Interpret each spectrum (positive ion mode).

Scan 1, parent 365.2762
365.277=100% [C19H38N2NaO3+ (precursor)] 307.272=57% [C17H36N2NaO+ (loss of C2H2O2)] 126.053=51% [C4H9NNaO2+] 262.214=45% [C15H29NNaO+] 240.232=31% [C15H30NO+] 308.275=13% 263.217=9% 241.235=6% 127.056=2%
Assignment: [M+Na]+ of C19H38N2O3: Lauramidopropyl betaine, CCCCCCCCCCCC(=O)NCCC[N+](C)(C)CC(=O)[O-], or an isomer much like it. Likely class: Carboxylic acids and derivatives. Retention 256 s.
Candidates for C19H38N2O3 [M+Na]+, with the chance of each: Lauramidopropyl betaine, CCCCCCCCCCCC(=O)NCCC[N+](C)(C)CC(=O)[O-] (0.93); other (0.07)

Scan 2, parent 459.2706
154.123=100% [C9H16NO+] 416.264=56% [C21H38NO7+ (loss of HNCO)] 417.267=18% 125.096=17% [C8H13O+] 245.138=17% [C12H21O5+] 109.101=15% [C8H13+] 228.159=13% [C12H22NO3+] 398.254=13% [C21H36NO6+ (loss of CH3NO2)] 227.127=12% [C12H19O4+] 189.112=12% [C9H17O4+] 155.126=11% 137.096=11% [C9H13O+] 441.259=9% [C22H37N2O7+ (loss of H2O)] 97.102=8% [C7H13+]
Assignment: C22H39N2O8+; most likely C22H38N2O8 as [M+H]+. No structure assigned. Retention 211 s.

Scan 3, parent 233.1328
233.132=100% [C18H17+ (precursor)] 91.055=41% [C7H7+] 105.070=24% [C8H9+] 117.070=17% [C9H9+] 191.086=13% [C15H11+ (loss of C3H6)] 218.112=13% 205.104=9% 155.085=9% [C12H11+ (loss of C6H6)] 175.112=8% 204.093=7% [C16H12+•] 81.071=6% 107.086=6% [C8H11+] 147.117=5% 133.101=5% [C10H13+]
Assignment: Composition C18H17+; not identified further. Retention 230 s.

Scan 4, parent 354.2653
279.232=100% [C18H31O2+ (loss of C2H5NO2)] 76.040=99% [C2H6NO2+] 95.086=94% [C7H11+] 81.071=86% [C6H9+] 109.101=69% [C8H13+] 107.086=50% [C8H11+] 93.070=43% [C7H9+] 121.102=42% [C9H13+] 87.045=41% [C4H7O2+] 261.221=41% [C18H29O+ (loss of C2H7NO3)] 354.263=37% [C20H36NO4+ (precursor)] 123.117=33% [C9H15+] 99.045=31% [C5H7O2+] 137.060=31% [C8H9O2+]
Assignment: Formula only (level 4): ion C20H36NO4+; adduct uncertain. Retention 210 s.

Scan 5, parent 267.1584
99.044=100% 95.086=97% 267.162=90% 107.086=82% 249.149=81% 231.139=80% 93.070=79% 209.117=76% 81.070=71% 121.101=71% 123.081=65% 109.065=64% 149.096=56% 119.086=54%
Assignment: No confident match or formula. Retention 247 s.

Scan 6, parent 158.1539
158.154=100% [C9H20NO+ (precursor)] 102.092=33% [C5H12NO+ (loss of C4H8)] 97.065=4% 103.095=2% 125.003=2% 141.091=2% 95.086=2% [C7H11+ (loss of C2H9NO)] 88.076=2% [C4H10NO+ (loss of C5H10)] 128.951=1% 146.961=1%
Assignment: C9H20NO+; most likely C9H19NO as [M+H]+. No structure assigned. Retention 243 s.

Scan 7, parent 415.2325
125.096=100% [C8H13O+] 97.102=88% [C7H13+] 189.112=72% [C9H17O4+] 415.233=45% [C21H35O8+ (precursor)] 227.128=39% [C12H19O4+] 83.086=26% [C6H11+] 107.086=24% [C8H11+] 167.070=18% [C9H11O3+] 171.101=12% [C9H15O3+] 397.222=11% [C21H33O7+ (loss of H2O)] 126.100=11% 181.049=10% [C9H9O4+] 135.080=10% [C9H11O+] 81.070=9% [C6H9+]
Assignment: Composition C21H35O8+; not identified further. Retention 237 s.

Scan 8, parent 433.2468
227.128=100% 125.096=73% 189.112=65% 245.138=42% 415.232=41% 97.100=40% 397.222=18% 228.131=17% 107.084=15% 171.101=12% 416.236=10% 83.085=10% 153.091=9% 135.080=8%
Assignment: Not annotated. Retention 245 s.

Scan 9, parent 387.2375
125.096=100% [C8H13O+] 97.102=87% [C7H13+] 189.112=64% [C9H17O4+] 387.237=47% [C20H35O7+ (precursor)] 107.086=28% [C8H11+] 83.086=27% [C6H11+] 79.055=23% [C6H7+] 171.101=13% [C9H15O3+] 81.070=13% [C6H9+] 143.107=13% [C8H15O2+] 227.127=13% [C12H19O4+] 153.091=9% [C9H13O2+] 126.100=9% 369.227=8% [C20H33O6+ (loss of H2O)]
Assignment: Composition C20H35O7+; not identified further. Retention 229 s.

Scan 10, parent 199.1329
97.102=100% [C7H13+] 125.096=67% [C8H13O+ (loss of C3H6O2)] 107.086=42% [C8H11+ (loss of C3H8O3)] 83.086=37% [C6H11+] 79.055=19% [C6H7+] 135.080=14% [C9H11O+ (loss of C2H8O2)] 93.070=14% [C7H9+] 81.070=12% [C6H9+] 98.105=9% 126.100=7% 153.091=6% [C9H13O2+ (loss of C2H6O)] 158.154=6% 111.081=5% [C7H11O+ (loss of C4H8O2)] 108.089=5%
Assignment: Composition C11H19O3+; not identified further. Retention 242 s.
Candidates for C11H20O4 [M+H-H2O]+, with the chance of each: azelaic acid monoethyl ester, CCOC(=O)CCCCCCCC(=O)O (0.30); other (0.70)

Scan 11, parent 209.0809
149.060=100% [C9H9O2+ (loss of C2H4O2)] 121.065=44% [C8H9O+ (loss of C3H4O3)] 106.042=37% [C7H6O+•] 99.044=26% [C5H7O2+] 135.117=26% 177.055=26% [C10H9O3+ (loss of CH4O)] 153.091=20% [C9H13O2+ (loss of C2O2)] 105.034=20% [C7H5O+] 93.070=18% [C7H9+] 93.034=18% [C6H5O+] 133.101=16% 175.148=16% 181.086=14% [C10H13O3+ (loss of CO)] 125.060=13% [C7H9O2+ (loss of C4H4O2)]
Assignment: Composition C11H13O4+; not identified further. Retention 218 s.

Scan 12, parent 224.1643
180.175=100% [C12H22N+ (loss of CO2)] 134.096=68% [C9H12N+ (loss of C4H10O2)] 143.107=53% [C8H15O2+ (loss of C5H7N)] 163.148=51% [C12H19+ (loss of CH3NO2)] 107.086=40% [C8H11+] 95.086=36% [C7H11+] 81.070=35% [C6H9+] 125.096=35% [C8H13O+ (loss of C5H9NO)] 83.086=33% [C6H11+] 121.101=28% [C9H13+] 97.102=27% [C7H13+] 206.154=22% [C13H20NO+ (loss of H2O)] 93.070=18% [C7H9+] 181.159=18% [C12H21O+ (loss of HNCO)]
Assignment: Composition C13H22NO2+; not identified further. Retention 224 s.

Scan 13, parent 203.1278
83.086=100% [C6H11+] 125.096=72% [C8H13O+ (loss of C2H6O3)] 111.081=66% [C7H11O+ (loss of C3H8O3)] 203.128=66% [C10H19O4+ (precursor)] 97.102=55% [C7H13+] 157.086=43% [C8H13O3+ (loss of C2H6O)] 139.075=42% [C8H11O2+ (loss of C2H8O2)] 107.086=23% [C8H11+ (loss of C2H8O4)] 157.122=18% [C9H17O2+ (loss of CH2O2)] 135.080=15% [C9H11O+ (loss of CH8O3)] 93.070=14% [C7H9+] 129.091=13% [C7H13O2+ (loss of C3H6O2)] 153.091=10% [C9H13O2+ (loss of CH6O2)] 79.055=9% [C6H7+]
Assignment: Composition C10H19O4+; not identified further. Retention 216 s.

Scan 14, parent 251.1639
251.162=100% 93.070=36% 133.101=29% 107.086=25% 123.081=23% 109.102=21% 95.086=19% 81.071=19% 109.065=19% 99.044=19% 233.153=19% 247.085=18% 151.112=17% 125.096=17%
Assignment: Unknown. Retention 210 s.

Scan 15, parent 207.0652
207.065=100% [C11H11O4+ (precursor)] 179.070=21% [C10H11O3+ (loss of CO)] 149.060=19% [C9H9O2+ (loss of C2H2O2)] 164.047=17% [C9H8O3+•] 147.044=14% [C9H7O2+ (loss of C2H4O2)] 121.065=14% [C8H9O+ (loss of C3H2O3)] 119.049=13% [C8H7O+ (loss of C3H4O3)] 151.075=11% [C9H11O2+ (loss of C2O2)] 177.055=10% [C10H9O3+ (loss of CH2O)] 192.041=10% [C10H8O4+•] 91.055=9% [C7H7+] 106.042=8% [C7H6O+•] 149.096=6% 93.070=5% [C7H9+]
Assignment: Composition C11H11O4+; not identified further. Retention 231 s.

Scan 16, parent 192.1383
119.049=100% [C8H7O+ (loss of C4H11N)] 192.138=90% [C12H18NO+ (precursor)] 135.117=33% [C10H15+ (loss of C2H3NO)] 161.060=29% 93.070=19% [C7H9+ (loss of C5H9NO)] 133.065=19% [C9H9O+ (loss of C3H9N)] 105.070=16% [C8H9+ (loss of C4H9NO)] 133.101=15% [C10H13+ (loss of C2H5NO)] 107.086=14% [C8H11+ (loss of C4H7NO)] 175.148=10% 120.053=10% 119.086=8% [C9H11+ (loss of C3H7NO)] 147.117=7% [C11H15+ (loss of CH3NO)] 100.076=7% [C5H10NO+ (loss of C7H8)]
Assignment: Composition C12H18NO+; not identified further. Retention 234 s.

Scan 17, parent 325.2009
99.081=100% [C6H11O+] 95.086=97% [C7H11+] 99.044=88% [C5H7O2+] 93.070=85% [C7H9+] 109.102=81% [C8H13+] 81.071=75% [C6H9+] 107.086=74% [C8H11+] 289.184=66% 125.096=65% [C8H13O+] 163.112=64% [C11H15O+] 123.080=63% 83.050=59% [C5H7O+] 135.082=55% 121.101=55% [C9H13+]
Assignment: C18H29O5+; most likely C18H28O5 as [M+H]+. No structure assigned. Retention 231 s.
Candidates for C18H28O5 [M+H]+, with the chance of each: Hymeglusin, CC(=CC(=O)O)C=C(C)CC(C)CCCCC1OC(=O)C1CO (0.09); CC12CC3OCCCC3OC1CC1OC3CCCOC3CC1O2 (0.05); other (0.86)

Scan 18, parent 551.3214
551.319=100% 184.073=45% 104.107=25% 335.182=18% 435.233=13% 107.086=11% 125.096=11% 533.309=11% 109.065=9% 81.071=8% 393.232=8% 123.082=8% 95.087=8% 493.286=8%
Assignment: Unknown. Retention 240 s.

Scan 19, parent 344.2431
76.040=100% [C2H6NO2+] 95.086=90% [C7H11+] 251.200=77% [C16H27O2+ (loss of C2H7NO3)] 109.102=76% [C8H13+] 326.232=66% [C18H32NO4+ (loss of H2O)] 81.070=65% [C6H9+] 93.070=41% [C7H9+] 233.190=38% [C16H25O+] 107.086=37% [C8H11+] 121.101=36% [C9H13+] 308.222=31% [C18H30NO3+ (loss of 2 H2O)] 135.117=29% [C10H15+] 209.117=28% 137.060=27% [C8H9O2+]
Assignment: C18H34NO5+; most likely C18H33NO5 as [M+H]+. No structure assigned. Likely class: Carboxylic acids and derivatives. Retention 232 s.
Candidates for C18H33NO5 [M+H]+, with the chance of each: O=C(O)CNC(=O)CCCCCCCCC(=O)CCCCCCO (in silico) (0.09); 16-(carboxymethylamino)-16-oxohexadecanoic acid, O=C(O)CCCCCCCCCCCCCCC(=O)NCC(=O)O (in silico) (0.03); other (0.88)

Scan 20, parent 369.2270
369.227=100% [C20H33O6+ (precursor)] 125.096=88% [C8H13O+] 189.112=69% [C9H17O4+] 97.102=51% [C7H13+] 81.070=33% [C6H9+] 153.091=32% [C9H13O2+] 107.086=28% [C8H11+] 95.086=28% [C7H11+] 83.086=23% [C6H11+] 109.102=19% [C8H13+] 93.070=18% [C7H9+] 227.128=17% [C12H19O4+] 135.080=17% [C9H11O+] 171.102=16% [C9H15O3+]
Assignment: Composition C20H33O6+; not identified further. Retention 229 s.

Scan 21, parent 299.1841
111.044=100% [C6H7O2+] 101.060=93% [C5H9O2+] 129.055=58% [C6H9O3+] 135.117=41% [C10H15+] 153.127=40% [C10H17O+] 226.216=29% 147.065=26% [C6H11O4+] 83.050=23% [C5H7O+] 107.086=15% [C8H11+] 97.065=14% [C6H9O+] 93.070=12% [C7H9+] 95.086=12% [C7H11+] 81.070=11% [C6H9+] 109.101=10% [C8H13+]
Assignment: Composition C16H27O5+; not identified further. Retention 256 s.

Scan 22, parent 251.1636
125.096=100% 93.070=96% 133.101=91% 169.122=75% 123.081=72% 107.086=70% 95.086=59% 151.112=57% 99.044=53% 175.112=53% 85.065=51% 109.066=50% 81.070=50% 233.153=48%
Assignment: No annotation. Retention 230 s.

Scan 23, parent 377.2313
377.232=100% [C22H33O5+ (precursor)] 125.096=37% [C8H13O+] 107.086=36% [C8H11+] 81.070=32% [C6H9+] 93.070=31% [C7H9+] 95.086=30% [C7H11+] 109.101=24% [C8H13+] 121.101=24% [C9H13+] 327.199=24% 147.117=23% [C11H15+] 133.101=22% [C10H13+] 119.086=21% [C9H11+] 345.209=19% 359.224=19% [C22H31O4+ (loss of H2O)]
Assignment: Composition C22H33O5+; not identified further. Retention 255 s.

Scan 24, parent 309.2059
99.045=100% [C5H7O2+] 123.081=54% 95.086=43% [C7H11+] 291.200=41% 125.096=40% [C8H13O+] 107.086=39% [C8H11+] 93.070=33% [C7H9+] 81.070=33% [C6H9+] 121.101=32% [C9H13+] 149.096=31% [C10H13O+] 99.081=31% [C6H11O+] 149.060=29% [C9H9O2+] 155.107=29% [C9H15O2+] 109.065=29% [C7H9O+]
Assignment: Composition C18H29O4+; not identified further. Retention 239 s.

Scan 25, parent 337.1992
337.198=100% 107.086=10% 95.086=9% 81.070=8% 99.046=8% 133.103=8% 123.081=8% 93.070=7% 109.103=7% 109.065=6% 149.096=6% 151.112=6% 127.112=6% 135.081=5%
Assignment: Unassigned. Retention 232 s.

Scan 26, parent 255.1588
195.138=100% [C12H19O2+ (loss of C2H4O2)] 109.101=17% [C8H13+] 196.141=15% 255.159=12% [C14H23O4+ (precursor)] 139.075=12% [C8H11O2+] 149.132=11% [C11H17+] 151.148=11% [C11H19+] 167.143=8% [C11H19O+ (loss of C3H4O3)] 137.096=7% [C9H13O+] 95.086=6% [C7H11+] 191.143=4% [C13H19O+ (loss of CH2O2 + H2O)] 125.096=4% [C8H13O+]
Assignment: Composition C14H23O4+; not identified further. Retention 253 s.

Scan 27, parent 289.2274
229.195=100% [C17H25+ (loss of CH4N2O)] 271.172=51% 289.227=34% [C18H29N2O+ (precursor)] 135.117=28% [C10H15+] 95.086=27% [C7H11+] 107.086=26% [C8H11+] 81.070=26% [C6H9+] 147.117=25% [C11H15+] 230.198=25% 121.101=23% [C9H13+] 133.101=22% [C10H13+] 93.070=20% [C7H9+] 109.101=18% [C8H13+] 119.086=17% [C9H11+]
Assignment: Composition C18H29N2O+; not identified further. Retention 251 s.

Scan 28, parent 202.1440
76.040=100% [C2H6NO2+] 127.112=39% [C8H15O+ (loss of C2H5NO2)] 109.101=13% [C8H13+ (loss of C2H7NO3)] 128.115=5% 76.076=5% [C3H10NO+]
Assignment: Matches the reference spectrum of Capryloylglycine. Formula C10H19NO3, ion [M+H]+, structure CCCCCCCC(=O)NCC(=O)O. Retention 211 s.

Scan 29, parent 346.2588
76.040=100% [C2H6NO2+] 271.227=45% [C16H31O3+ (loss of C2H5NO2)] 95.086=38% [C7H11+] 217.195=35% [C16H25+] 81.070=31% [C6H9+] 109.101=30% [C8H13+] 235.206=25% [C16H27O+] 328.248=24% [C18H34NO4+ (loss of H2O)] 97.102=23% [C7H13+] 83.086=22% [C6H11+] 310.237=22% [C18H32NO3+ (loss of 2 H2O)] 113.096=20% [C7H13O+] 127.112=18% [C8H15O+] 133.101=18% [C10H13+]
Assignment: C18H36NO5+; most likely C18H35NO5 as [M+H]+. No structure assigned. Retention 244 s.

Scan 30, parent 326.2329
251.200=100% [C16H27O2+ (loss of C2H5NO2)] 76.040=70% [C2H6NO2+] 95.086=45% [C7H11+] 109.102=45% [C8H13+] 81.071=43% [C6H9+] 85.065=43% [C5H9O+] 326.233=35% [C18H32NO4+ (precursor)] 133.101=34% [C10H13+] 93.070=28% [C7H9+] 107.086=28% [C8H11+] 233.190=26% [C16H25O+ (loss of C2H7NO3)] 252.204=25% 125.096=25% [C8H13O+] 121.101=25% [C9H13+]
Assignment: Composition C18H32NO4+; not identified further. Retention 224 s.

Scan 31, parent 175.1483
175.148=100% [C13H19+ (precursor)] 133.101=62% [C10H13+ (loss of C3H6)] 119.086=50% [C9H11+ (loss of C4H8)] 105.070=18% [C8H9+ (loss of C5H10)] 81.070=13% [C6H9+ (loss of C7H10)] 95.086=11% [C7H11+ (loss of C6H8)] 147.117=11% [C11H15+ (loss of C2H4)] 135.079=9% 134.105=7% 82.053=7% 107.086=7% [C8H11+ (loss of C5H8)] 91.055=6% [C7H7+ (loss of C6H12)] 93.070=6% [C7H9+ (loss of C6H10)] 120.089=6%
Assignment: Composition C13H19+; not identified further. Retention 213 s.
Candidates for C13H20O [M+H-H2O]+, with the chance of each: 2,5,5-trimethyl-1,3,6,7-tetrahydronaphthalen-2-ol, CC1(O)CC=C2C(=CCCC2(C)C)C1 (0.12); CC1=CC2=CC(O)CC(C)(C)C2CC1 (in silico) (0.03); other (0.85)

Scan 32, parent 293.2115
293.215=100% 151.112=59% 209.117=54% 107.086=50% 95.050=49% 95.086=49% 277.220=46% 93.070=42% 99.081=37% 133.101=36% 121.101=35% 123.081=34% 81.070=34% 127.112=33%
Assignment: Unassigned. Retention 246 s.

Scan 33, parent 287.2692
226.216=100% [C14H28NO+ (loss of C2H7NO)] 287.269=25% [C16H35N2O2+ (precursor)] 227.220=19% 270.242=13% [C16H32NO2+ (loss of NH3)] 123.117=7% [C9H15+]
Assignment: C16H35N2O2+; most likely C16H34N2O2 as [M+H]+. No structure assigned. Retention 254 s.

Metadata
Source: Homo sapiens
Mass spectrometer: Q Exactive
Preparation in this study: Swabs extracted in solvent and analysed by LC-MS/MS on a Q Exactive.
Material: skin swab
Area: left
Dataset: MS Group 3 through 3
